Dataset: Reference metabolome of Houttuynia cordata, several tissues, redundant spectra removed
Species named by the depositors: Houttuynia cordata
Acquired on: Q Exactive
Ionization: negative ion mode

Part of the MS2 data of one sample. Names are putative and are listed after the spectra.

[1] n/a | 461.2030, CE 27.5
57.034 : 7 C3H5O-
59.014 : 100 C2H3O2-
71.014 : 92 C3H3O2-
73.030 : 20 C3H5O2-
83.014 : 6 C4H3O2-
85.030 : 47 C4H5O2-
87.009 : 8 C3H3O3-
89.025 : 62 C3H5O3-
93.035 : 23 C6H5O-
95.014 : 8 C5H3O2-
99.009 : 8 C4H3O3-
101.025 : 58 C4H5O3-
109.030 : 7 C6H5O2-
113.025 : 53 C5H5O3-
119.035 : 26 C4H7O4-
119.050 : 7 C8H7O-
123.045 : 7 C7H7O2-
125.025 : 7 C6H5O3-
137.025 : 53 C7H5O3-
138.069 : 17 C8H10O2-•
143.035 : 10 C6H7O4-
151.077 : 21 C9H11O2-
152.084 : 9
153.092 : 93 C9H13O2-
161.046 : 39 C6H9O5-
165.092 : 21 C10H13O2-
167.035 : 7 C8H7O4-
179.056 : 18 C6H11O6-
191.057 : 9 C7H11O6-
206.095 : 12 C12H14O3-•
221.118 : 70 C13H17O3-
222.121 : 6
239.129 : 74 C13H19O4-
240.133 : 8
299.114 : 13 C14H19O7- loss of C7H14O4
401.182 : 32 C19H29O9- loss of C2H4O2
[2] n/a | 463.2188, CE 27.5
59.014 : 100 C2H3O2-
71.014 : 7 C3H3O2-
83.050 : 7 C5H7O-
89.025 : 9 C3H5O3-
101.025 : 4 C4H5O3-
113.025 : 4
119.035 : 4
161.046 : 4
167.108 : 3
179.056 : 6 C6H11O6-
191.056 : 9 C7H11O6-
301.035 : 4
403.198 : 5 C19H31O9- loss of C2H4O2
463.218 : 3 precursor
[3] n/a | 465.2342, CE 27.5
57.035 : 7 C3H5O-
59.014 : 100 C2H3O2-
61.988 : 18
71.014 : 40 C3H3O2-
81.035 : 7 C5H5O-
85.030 : 14 C4H5O2-
87.009 : 5 C3H3O3-
89.025 : 50 C3H5O3-
93.035 : 6 C6H5O-
96.960 : 9
99.045 : 15 C5H7O2-
101.025 : 22 C4H5O3-
113.025 : 17 C5H5O3-
119.035 : 20 C4H7O4-
125.025 : 18 C6H5O3-
135.045 : 5 C8H7O2-
137.025 : 4 C7H5O3-
149.097 : 19 C10H13O-
161.046 : 8 C6H9O5-
167.108 : 31 C10H15O2-
173.046 : 13 C7H9O5-
174.032 : 5
175.040 : 8 C10H7O3-
179.056 : 18 C6H11O6-
189.056 : 5 C11H9O3-
191.056 : 58 C7H11O6-
192.060 : 6
225.150 : 7 C13H21O3-
229.087 : 9 C14H13O3-
247.098 : 6 C14H15O4-
273.077 : 23
285.040 : 10
289.072 : 5
303.052 : 8
405.213 : 77 C19H33O9- loss of C2H4O2
406.216 : 11
[4] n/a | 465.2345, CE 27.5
57.035 : 5
59.014 : 100 C2H3O2-
71.014 : 21 C3H3O2-
85.030 : 4 C4H5O2-
89.025 : 34 C3H5O3-
101.025 : 12 C4H5O3-
113.025 : 11 C5H5O3-
119.035 : 13 C4H7O4-
143.035 : 4 C6H7O4-
149.097 : 19
161.046 : 5 C6H9O5-
167.108 : 36
179.056 : 16 C6H11O6-
191.057 : 4
225.150 : 7
405.213 : 20 C19H33O9- loss of C2H4O2
406.216 : 3
[5] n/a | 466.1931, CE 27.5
61.988 : 100
75.009 : 3
135.030 : 15 C4H7O5-
181.160 : 6 C12H21O-
193.160 : 3
237.150 : 6 C14H21O3-
265.145 : 25 C15H21O4-
266.148 : 3
279.160 : 12 C16H23O4- loss of C3H9NO8
293.139 : 9 C16H21O5- loss of C3H11NO7
[6] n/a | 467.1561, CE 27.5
59.014 : 6 C2H3O2-
67.019 : 6 C4H3O-
71.014 : 7 C3H3O2-
72.993 : 4
85.030 : 8 C4H5O2-
87.009 : 6 C3H3O3-
93.035 : 36 C6H5O-
111.045 : 11 C6H7O2-
127.040 : 3
135.046 : 6 C8H7O2-
146.038 : 8
147.045 : 3
151.040 : 4
155.035 : 9 C7H7O4-
173.046 : 64 C7H9O5-
175.077 : 22 C11H11O2-
176.048 : 18 C10H8O3-•
177.092 : 42 C11H13O2-
187.077 : 22 C12H11O2-
188.081 : 3
190.064 : 6
191.056 : 100 C7H11O6-
192.060 : 5
201.092 : 4 C13H13O2-
202.064 : 12 C12H10O3-•
205.087 : 36 C12H13O3-
206.091 : 3
219.102 : 13 C13H15O3-
231.103 : 25 C14H15O3-
249.113 : 87 C14H17O4-
250.117 : 9
275.092 : 19 C15H15O5- loss of C7H12O6
293.104 : 20 C15H17O6- loss of C7H10O5
437.147 : 4 C21H25O10- loss of CH2O
449.146 : 6 C22H25O10- loss of H2O
467.156 : 90 precursor
[7] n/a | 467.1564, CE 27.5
59.014 : 4
67.019 : 7 C4H3O-
71.014 : 4 C3H3O2-
85.030 : 12 C4H5O2-
87.009 : 11 C3H3O3-
93.035 : 52 C6H5O-
108.022 : 4
109.030 : 9 C6H5O2-
111.045 : 9 C6H7O2-
133.030 : 9 C8H5O2-
134.038 : 30 C8H6O2-•
135.046 : 13 C8H7O2-
136.017 : 7
137.025 : 70 C7H5O3-
151.040 : 4 C8H7O3-
154.027 : 5
155.035 : 7 C7H7O4-
171.030 : 8 C7H7O5-
173.046 : 100 C7H9O5-
174.049 : 4
177.020 : 11 C9H5O4-
178.027 : 27 C9H6O4-•
179.035 : 10 C9H7O4-
189.041 : 4 C7H9O6-
191.056 : 83 C7H11O6-
192.061 : 3
231.102 : 4
232.059 : 5
233.066 : 4 C9H13O7-
264.049 : 3
275.093 : 10 C15H15O5- loss of C7H12O6
293.103 : 17 C15H17O6- loss of C7H10O5
370.091 : 15 C16H18O10-•
449.145 : 10 C22H25O10- loss of H2O
467.156 : 46 precursor
[8] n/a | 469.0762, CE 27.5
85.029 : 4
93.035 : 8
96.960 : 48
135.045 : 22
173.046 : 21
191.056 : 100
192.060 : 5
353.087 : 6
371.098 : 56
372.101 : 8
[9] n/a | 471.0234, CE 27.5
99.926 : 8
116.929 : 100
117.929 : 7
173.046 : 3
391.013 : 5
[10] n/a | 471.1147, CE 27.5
71.014 : 5 C3H3O2-
73.030 : 2
81.035 : 2
83.014 : 3 C4H3O2-
83.050 : 4 C5H7O-
85.030 : 3 C4H5O2-
93.035 : 9 C6H5O-
95.014 : 2 C5H3O2-
101.024 : 2
108.022 : 45 C6H4O2-•
109.030 : 35 C6H5O2-
111.009 : 2
111.045 : 9 C6H7O2-
116.929 : 8
123.009 : 2
137.025 : 6 C7H5O3-
151.041 : 2
152.012 : 55 C7H4O4-•
153.020 : 21 C7H5O4-
155.035 : 2
165.020 : 2
315.072 : 15 C13H15O9- loss of C7H8O4
453.104 : 6 C20H21O12- loss of H2O
471.115 : 100 precursor
[11] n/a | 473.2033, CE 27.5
57.035 : 90 C3H5O-
59.014 : 24 C2H3O2-
61.988 : 3
71.014 : 14 C3H3O2-
73.030 : 18 C3H5O2-
81.035 : 4
83.014 : 5 C4H3O2-
99.045 : 60 C5H7O2-
101.025 : 26 C4H5O3-
113.025 : 5 C5H5O3-
123.045 : 13 C7H7O2-
125.025 : 36 C6H5O3-
143.036 : 5 C6H7O4-
161.046 : 7 C6H9O5-
167.108 : 100 C10H15O2-
168.112 : 6
181.123 : 4 C11H17O2-
209.119 : 5 C12H17O3-
305.088 : 4
323.099 : 8 C12H19O10- loss of C10H14O
[12] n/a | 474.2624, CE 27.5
69.035 : 4
75.009 : 3
78.959 : 8 O3P-
135.030 : 7
140.012 : 3
214.049 : 4 C5H13NO6P-
252.161 : 20 C14H22NO3-
277.217 : 100 C18H29O2- loss of C5H12NO5P
278.221 : 13
280.156 : 15 C15H22NO4- loss of C8H19O3P
356.224 : 18 C22H30NO3- loss of CH11O4P
357.227 : 3
384.218 : 10 C23H30NO4- loss of H11O3P
474.263 : 13 precursor
[13] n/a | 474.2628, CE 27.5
78.959 : 32 O3P-
140.012 : 8 C2H7NO4P-
152.996 : 4
196.038 : 13 C5H11NO5P-
214.049 : 3
277.217 : 100 C18H29O2- loss of C5H12NO5P
278.221 : 12
474.263 : 41 precursor
[14] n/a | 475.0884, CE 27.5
59.014 : 100 C2H3O2-
178.999 : 10
192.007 : 5
211.040 : 4 C13H7O3-
226.027 : 3
227.035 : 6 C13H7O4-
239.035 : 4
255.030 : 12
271.025 : 27
272.029 : 3
283.025 : 19
297.101 : 7
299.020 : 5
301.035 : 6 C15H9O7- loss of C7H10O5
311.020 : 5
312.124 : 7
328.022 : 52
329.030 : 66 C16H9O8- loss of C6H10O4
330.034 : 6
475.089 : 48 precursor
[15] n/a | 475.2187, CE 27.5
57.035 : 100 C3H5O-
59.014 : 73 C2H3O2-
71.014 : 20 C3H3O2-
73.030 : 8 C3H5O2-
83.014 : 4
85.030 : 11 C4H5O2-
88.988 : 11 C2HO4-
89.025 : 4 C3H5O3-
99.045 : 98 C5H7O2-
100.049 : 3
101.025 : 35 C4H5O3-
113.025 : 10 C5H5O3-
125.025 : 26 C6H5O3-
143.035 : 4 C6H7O4-
161.046 : 12 C6H9O5-
331.176 : 20 C16H27O7- loss of C6H8O4
373.186 : 7 C18H29O8- loss of C4H6O3
475.218 : 31 precursor
[16] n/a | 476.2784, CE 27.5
78.959 : 24 O3P-
140.012 : 6 C2H7NO4P-
196.038 : 11 C5H11NO5P-
279.233 : 100 C18H31O2- loss of C5H12NO5P
280.236 : 12
476.278 : 36 precursor
[17] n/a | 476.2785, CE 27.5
78.959 : 6 O3P-
279.233 : 100 C18H31O2- loss of C5H12NO5P
280.236 : 12
476.278 : 12 precursor
[18] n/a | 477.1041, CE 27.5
121.030 : 5 C7H5O2-
165.020 : 14 C8H5O4-
227.035 : 3 C13H7O4-
243.030 : 6 C13H7O5-
271.025 : 67
272.028 : 7
285.040 : 3 C15H9O6- loss of C7H12O6
299.020 : 100
300.025 : 16
314.043 : 100 C16H10O7-•
315.050 : 62 C16H11O7- loss of C6H10O5
316.055 : 5
477.104 : 95 precursor

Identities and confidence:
1 (461.2030): C21H33O11-; most likely C19H30O9 as [M+CH3COO]-. No structure assigned.
2 (463.2188): Composition C21H35O11-; not identified further. Class: Prenol lipids.
3 (465.2342): Composition C21H37O11-; not identified further.
4 (465.2345): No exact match. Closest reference: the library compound, CC(O)C=CC1(O)C(C)C(OC2OC(CO)C(O)C(O)C2O)C(O)CC1(C)C ([M+HCOO]- 451.2185), shifted by +14.0157 (+CH2). Ion C21H37O11-, neutral C20H36O9. Treat the relationship as a lead only.
5 (466.1931): Level 4: C19H32NO12-.
6 (467.1561): C22H27O11-; most likely C22H28O11 as [M-H]-. No structure assigned. Class: Organooxygen compounds.
7 (467.1564): C22H27O11-; most likely C22H28O11 as [M-H]-. No structure assigned. Class: Organooxygen compounds.
8 (469.0762): No confident match or formula.
9 (471.0234): No confident match or formula.
10 (471.1147): C20H23O13-; most likely C20H24O13 as [M-H]-. No structure assigned.
11 (473.2033): C22H33O11-; most likely C22H34O11 as [M-H]-. No structure assigned.
12 (474.2624): lysophosphatidylethanolamine; LPE 18:3; C23H42NO7P; [M-H]-. Double-bond position and branching are not determined.
13 (474.2628): Lipid: LPE 18:3 (C23H42NO7P, [M-H]-). The chain is known only by its carbons and double bonds.
14 (475.0884): C22H19O12-; most likely C22H20O12 as [M-H]-. No structure assigned. Class: Flavonoids.
Chance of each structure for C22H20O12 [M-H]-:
- CC1OC(Oc2c(-c3ccc(O)c(O)c3)oc3cc4c(c(O)c3c2=O)OCO4)C(O)C(O)C1O (in silico) (0.15)
- none of these (0.85)
15 (475.2187): C22H35O11-; most likely C22H36O11 as [M-H]-. No structure assigned. Class: Saccharolipids.
16 (476.2784): [M-H]- of LPE 18:2, C23H44NO7P (rule-based lipid annotation). Double-bond position and branching are not determined.
17 (476.2785): Lipid: LPE 18:2 (C23H44NO7P, [M-H]-). The chain is known only by its carbons and double bonds.
18 (477.1041): Putatively Rhamnetin 3-galactoside (C22H22O12, [M-H]-): COc1cc(O)c2c(=O)c(OC3OC(CO)C(O)C(O)C3O)c(-c3ccc(O)c(O)c3)oc2c1 Isomers are not excluded. Belongs to Phenylpropanoids and polyketides > Flavonoids.
